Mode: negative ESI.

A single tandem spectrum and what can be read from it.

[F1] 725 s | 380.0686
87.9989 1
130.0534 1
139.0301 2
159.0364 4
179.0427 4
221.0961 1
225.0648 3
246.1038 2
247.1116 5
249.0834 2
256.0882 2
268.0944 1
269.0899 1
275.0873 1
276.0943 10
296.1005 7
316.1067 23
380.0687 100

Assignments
F1 (380.0686): celecoxib, Cc1ccc(-c2cc(C(F)(F)F)nn2-c2ccc(S(N)(=O)=O)cc2)cc1; C17H14F3N3O2S, [M-H]-. No standard was run. Likely class: Azoles. Confidence 1.00.
Structure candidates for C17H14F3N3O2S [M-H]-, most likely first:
  celecoxib, Cc1ccc(-c2cc(C(F)(F)F)nn2-c2ccc(S(N)(=O)=O)cc2)cc1 (1.00)
  none of these (0.00)
